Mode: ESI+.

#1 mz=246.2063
84.0805:140[C5H10N+] 85.0646:72[C5H9O+] 106.0861:346[C4H12NO2+] 112.8954:99 114.8929:40 146.1172:818[C7H16NO2+] 246.2056:999[C13H28NO3+ (precursor)]
ID: C13H28NO3+; most likely C13H27NO3 as [M+H]+. No structure assigned. Estimated probability 0.99. RT = 1.3 min.
Candidates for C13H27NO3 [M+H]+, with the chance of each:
CC1(C)CC(O)CC(C)(C)N1CCOCCO (in silico), p=17%
CC(C)(O)CON1C(C)(C)CC(O)CC1(C)C, p=9%
something else, p=74%

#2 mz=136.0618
51.0791:23 91.0540:41 92.0240:32[C4H2N3+ (CH4N2 lost)] 94.0398:43[C4H4N3+ (CH2N2 lost)] 119.0351:261[C5H3N4+ (NH3 lost)] 136.0615:999[C5H6N5+ (precursor)]
ID: Composition C5H6N5+; not identified further. Estimated probability 1.00. RT = 1.6 min

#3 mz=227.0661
90.0337:87[C6H4N+] 104.0493:51[C7H6N+] 105.0572:64 106.0412:120[C7H6O+•] 108.0443:24 117.0446:158[C7H5N2+] 118.0524:33 120.0441:23[C7H6NO+] 122.0358:21 133.0520:144[C8H7NO+•] 135.0551:42 135.0676:36 136.0390:63[C7H6NO2+ (C2H5NO3 lost)] 164.0339:29[C8H6NO3+ (CH5NO2 lost)] 168.0287:130[C7H6NO4+ (C2H5NO lost)] 181.0603:999[C8H9N2O3+ (CH2O2 lost)] 210.0391:42[C9H8NO5+ (NH3 lost)]
ID: C9H10N2O5, seen as [M+H]+. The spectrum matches 3-nitro-l-tyrosine, NC(Cc1ccc(O)c([N+](=O)[O-])c1)C(=O)O (MSI level 2). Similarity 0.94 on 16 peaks. RT = 1.6 min

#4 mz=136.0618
91.0540:81 92.0242:30[C4H2N3+ (CH4N2 lost)] 94.0398:45[C4H4N3+ (CH2N2 lost)] 119.0350:269[C5H3N4+ (NH3 lost)] 136.0615:999[C5H6N5+ (precursor)]
ID: Composition C5H6N5+; not identified further. Estimated probability 1.00. RT = 1.7 min

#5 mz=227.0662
79.0416:21 80.0492:28[C5H6N+] 90.0338:86[C6H4N+] 104.0492:47[C7H6N+] 105.0570:47 106.0413:103[C7H6O+•] 108.0441:29 117.0446:162[C7H5N2+] 118.0523:32 122.0358:31 133.0519:142[C8H7NO+•] 135.0549:45 135.0675:37 136.0391:59[C7H6NO2+ (C2H5NO3 lost)] 146.0476:23 164.0340:37[C8H6NO3+ (CH5NO2 lost)] 168.0289:141[C7H6NO4+ (C2H5NO lost)] 181.0603:999[C8H9N2O3+ (CH2O2 lost)] 210.0393:49[C9H8NO5+ (NH3 lost)] 227.0652:23[C9H11N2O5+ (precursor)]
ID: Putatively 3-nitro-l-tyrosine (C9H10N2O5, [M+H]+): NC(Cc1ccc(O)c([N+](=O)[O-])c1)C(=O)O. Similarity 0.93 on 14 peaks. RT = 1.7 min

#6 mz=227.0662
80.0493:28[C5H6N+] 90.0338:116[C6H4N+] 104.0493:54[C7H6N+] 105.0570:45 106.0410:70 117.0445:147[C7H5N2+] 131.0590:21 133.0521:147[C8H7NO+•] 135.0548:27 135.0672:34 136.0390:46[C7H6NO2+ (C2H5NO3 lost)] 144.1457:22 146.0469:22 164.0337:32[C8H6NO3+ (CH5NO2 lost)] 168.0284:112[C7H6NO4+ (C2H5NO lost)] 181.0602:999[C8H9N2O3+ (CH2O2 lost)] 194.1516:20 210.0392:62[C9H8NO5+ (NH3 lost)]
ID: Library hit: 3-nitro-l-tyrosine; C9H10N2O5; [M+H]+; NC(Cc1ccc(O)c([N+](=O)[O-])c1)C(=O)O. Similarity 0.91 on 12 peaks. RT = 1.8 min

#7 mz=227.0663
51.9314:35 73.0451:28 90.0336:93[C6H4N+] 104.0494:38[C7H6N+] 105.0570:69 106.0410:103[C7H6O+•] 108.9217:33 117.0445:205[C7H5N2+] 133.0522:138[C8H7NO+•] 135.0548:39 136.0389:71[C7H6NO2+ (C2H5NO3 lost)] 160.8406:28 168.0289:187[C7H6NO4+ (C2H5NO lost)] 181.0603:999[C8H9N2O3+ (CH2O2 lost)] 210.0393:54[C9H8NO5+ (NH3 lost)]
ID: C9H10N2O5, seen as [M+H]+. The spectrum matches 3-nitro-l-tyrosine, NC(Cc1ccc(O)c([N+](=O)[O-])c1)C(=O)O (MSI level 2). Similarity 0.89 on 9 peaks. RT = 1.9 min

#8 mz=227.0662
54.9496:29 80.0493:36[C5H6N+] 90.0335:85[C6H4N+] 104.0491:48[C7H6N+] 105.0569:42 106.0410:116[C7H6O+•] 108.0444:29 112.8952:44 117.0445:174[C7H5N2+] 133.0519:130[C8H7NO+•] 135.0549:51 136.0389:72[C7H6NO2+ (C2H5NO3 lost)] 151.8468:37 156.9246:30 164.0341:53[C8H6NO3+ (CH5NO2 lost)] 168.0285:168[C7H6NO4+ (C2H5NO lost)] 181.0603:999[C8H9N2O3+ (CH2O2 lost)] 210.0394:80[C9H8NO5+ (NH3 lost)]
ID: C9H10N2O5, seen as [M+H]+. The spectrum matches 3-nitro-l-tyrosine, c1(CC(N)C(=O)O)ccc(O)c([N+](=O)[O-])c1 (MSI level 2). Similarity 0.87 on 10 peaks. RT = 2.0 min

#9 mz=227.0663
79.0417:31 90.0336:76[C6H4N+] 104.0493:75[C7H6N+] 105.0572:38 106.0411:91 115.1328:27 117.0445:172[C7H5N2+] 133.0521:125[C8H7NO+•] 135.0549:54 135.0676:58 136.0390:65[C7H6NO2+ (C2H5NO3 lost)] 164.0340:35[C8H6NO3+ (CH5NO2 lost)] 168.0288:98[C7H6NO4+ (C2H5NO lost)] 181.0604:999[C8H9N2O3+ (CH2O2 lost)] 210.0390:62[C9H8NO5+ (NH3 lost)]
ID: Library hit: 3-nitro-l-tyrosine; C9H10N2O5; [M+H]+; NC(Cc1ccc(O)c([N+](=O)[O-])c1)C(=O)O. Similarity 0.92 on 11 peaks. RT = 2.1 min

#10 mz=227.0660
79.0415:22 80.0492:43[C5H6N+] 84.9397:22 90.0338:106[C6H4N+] 104.0492:79[C7H6N+] 104.1348:23 105.0571:58 106.0413:135[C7H6O+•] 112.8959:24 117.0446:171[C7H5N2+] 118.0520:42 133.0520:183[C8H7NO+•] 135.0550:41 135.0674:38 136.0390:67[C7H6NO2+ (C2H5NO3 lost)] 164.0339:29[C8H6NO3+ (CH5NO2 lost)] 168.0287:127[C7H6NO4+ (C2H5NO lost)] 181.0603:999[C8H9N2O3+ (CH2O2 lost)] 210.0390:86[C9H8NO5+ (NH3 lost)]
ID: Putatively 3-nitro-l-tyrosine (C9H10N2O5, [M+H]+): NC(Cc1ccc(O)c([N+](=O)[O-])c1)C(=O)O. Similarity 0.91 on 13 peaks. RT = 2.2 min

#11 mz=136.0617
52.0818:17 55.0427:16 91.0541:35 92.0241:62[C4H2N3+ (CH4N2 lost)] 94.0399:43[C4H4N3+ (CH2N2 lost)] 109.0506:22[C4H5N4+ (HCN lost)] 119.0351:198[C5H3N4+ (NH3 lost)] 136.0615:999[C5H6N5+ (precursor)]
ID: Composition C5H6N5+; not identified further. Estimated probability 1.00. RT = 2.2 min

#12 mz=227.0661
80.0494:26[C5H6N+] 90.0338:83[C6H4N+] 104.0493:81[C7H6N+] 105.0572:56 106.0412:120[C7H6O+•] 108.0440:23 117.0445:180[C7H5N2+] 118.0522:41 122.0359:22 133.0520:146[C8H7NO+•] 135.0550:35 135.0676:54 136.0388:61[C7H6NO2+ (C2H5NO3 lost)] 164.0339:40[C8H6NO3+ (CH5NO2 lost)] 168.0287:121[C7H6NO4+ (C2H5NO lost)] 181.0603:999[C8H9N2O3+ (CH2O2 lost)] 210.0388:21[C9H8NO5+ (NH3 lost)] 227.0656:27[C9H11N2O5+ (precursor)]
ID: Neutral formula C9H10N2O5 ([M+H]+); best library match 3-nitro-l-tyrosine, SMILES NC(Cc1ccc(O)c([N+](=O)[O-])c1)C(=O)O. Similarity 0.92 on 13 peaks. RT = 2.3 min

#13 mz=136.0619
92.0241:55[C4H2N3+ (CH4N2 lost)] 93.9830:16 94.0398:41[C4H4N3+ (CH2N2 lost)] 100.0234:17 119.0351:186[C5H3N4+ (NH3 lost)] 127.9163:15 136.0616:999[C5H6N5+ (precursor)]
ID: Composition C5H6N5+; not identified further. Estimated probability 1.00. RT = 2.4 min

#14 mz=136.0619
74.0694:15 85.0227:15 92.0242:42[C4H2N3+ (CH4N2 lost)] 92.1127:15 94.0399:30[C4H4N3+ (CH2N2 lost)] 119.0350:187[C5H3N4+ (NH3 lost)] 136.0615:999[C5H6N5+ (precursor)]
ID: Composition C5H6N5+; not identified further. Estimated probability 1.00. RT = 2.5 min

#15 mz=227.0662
90.0337:95[C6H4N+] 104.0492:51[C7H6N+] 105.0570:53 106.0413:88 117.0446:159[C7H5N2+] 122.0359:26 133.0521:127[C8H7NO+•] 135.0548:35 135.0672:22 136.0389:81[C7H6NO2+ (C2H5NO3 lost)] 164.0338:26[C8H6NO3+ (CH5NO2 lost)] 168.0287:105[C7H6NO4+ (C2H5NO lost)] 181.0603:999[C8H9N2O3+ (CH2O2 lost)] 210.0390:62[C9H8NO5+ (NH3 lost)] 227.0660:26[C9H11N2O5+ (precursor)]
ID: [M+H]+ of 3-nitro-l-tyrosine (C9H10N2O5); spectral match. NC(Cc1ccc(O)c([N+](=O)[O-])c1)C(=O)O. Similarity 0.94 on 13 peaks. RT = 2.5 min

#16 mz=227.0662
64.9197:29 90.0336:93[C6H4N+] 101.8495:24 104.0490:31[C7H6N+] 105.0570:49 106.0411:125[C7H6O+•] 108.0438:26 117.0445:165[C7H5N2+] 122.0359:30 133.0520:151[C8H7NO+•] 135.0674:42 136.0389:68[C7H6NO2+ (C2H5NO3 lost)] 151.1371:26 159.8283:24 164.0340:41[C8H6NO3+ (CH5NO2 lost)] 168.0285:131[C7H6NO4+ (C2H5NO lost)] 181.0603:999[C8H9N2O3+ (CH2O2 lost)] 210.0396:52[C9H8NO5+ (NH3 lost)] 227.0662:43[C9H11N2O5+ (precursor)]
ID: Neutral formula C9H10N2O5 ([M+H]+); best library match 3-nitro-l-tyrosine, SMILES NC(Cc1ccc(O)c([N+](=O)[O-])c1)C(=O)O. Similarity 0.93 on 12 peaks. RT = 2.6 min

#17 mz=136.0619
91.0542:149 92.0241:41[C4H2N3+ (CH4N2 lost)] 94.0397:47[C4H4N3+ (CH2N2 lost)] 109.0108:15 119.0350:248[C5H3N4+ (NH3 lost)] 119.0487:37 136.0615:999[C5H6N5+ (precursor)]
ID: Composition C5H6N5+; not identified further. Estimated probability 1.00. RT = 2.6 min

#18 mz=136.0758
65.0384:23 91.0542:999[C7H7+ (CH3NO lost)] 107.0490:112[C7H7O+ (CH3N lost)] 119.0350:110 119.0490:181[C8H7O+ (NH3 lost)] 136.0754:196[C8H10NO+ (precursor)]
ID: Composition C8H10NO+; not identified further. Estimated probability 1.00. RT = 2.7 min

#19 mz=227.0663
73.9276:29 79.0415:35 80.9003:32 90.0336:89[C6H4N+] 104.0492:71[C7H6N+] 105.0571:61 106.0410:73 117.0445:182[C7H5N2+] 118.0525:37 133.0519:101[C8H7NO+•] 136.0393:69[C7H6NO2+ (C2H5NO3 lost)] 164.0338:50[C8H6NO3+ (CH5NO2 lost)] 168.0288:142[C7H6NO4+ (C2H5NO lost)] 178.9538:30 181.0603:999[C8H9N2O3+ (CH2O2 lost)] 196.8824:31 210.0394:36[C9H8NO5+ (NH3 lost)] 227.0656:35[C9H11N2O5+ (precursor)]
ID: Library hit: 3-nitro-l-tyrosine; C9H10N2O5; [M+H]+; NC(Cc1ccc(O)c([N+](=O)[O-])c1)C(=O)O. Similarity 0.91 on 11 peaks. RT = 2.7 min

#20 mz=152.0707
77.0385:33 79.0542:44[C6H7+ (C2H3NO2 lost)] 95.0491:35 103.9279:22 106.0652:152[C7H8N+ (CH2O2 lost)] 107.0491:838[C7H7O+ (CH3NO lost)] 108.0996:22 116.0493:68[C8H6N+ (2 H2O lost)] 117.0569:43 124.0865:22 134.0598:999[C8H8NO+ (H2O lost)] 135.0443:44[C8H7O2+ (NH3 lost)] 144.0553:50
ID: Composition C8H10NO2+; not identified further. Estimated probability 1.00. RT = 2.8 min

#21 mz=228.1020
72.9956:23 91.0542:21 102.9956:21 104.9920:53 106.0648:20 112.8956:74 118.0650:319[C8H8N+] 119.0728:999[C8H9N+•] 120.0803:51[C8H10N+] 165.0697:65[C13H9+ (CH5NO2 lost)] 183.0799:64[C13H11O+ (CH3NO lost)] 211.0747:37 228.1012:234[C14H14NO2+ (precursor)]
ID: Ion formula probably C14H14NO2+. Estimated probability 0.89. RT = 2.8 min

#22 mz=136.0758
91.0542:999[C7H7+ (CH3NO lost)] 107.0491:117[C7H7O+ (CH3N lost)] 118.0650:28 119.0490:183[C8H7O+ (NH3 lost)] 136.0755:197[C8H10NO+ (precursor)]
ID: Composition C8H10NO+; not identified further. Estimated probability 1.00. RT = 2.9 min

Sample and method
Instrument: Thermo Fusion
Method: positive ion mode
Run type: standard
Material: metabolite standards
Title: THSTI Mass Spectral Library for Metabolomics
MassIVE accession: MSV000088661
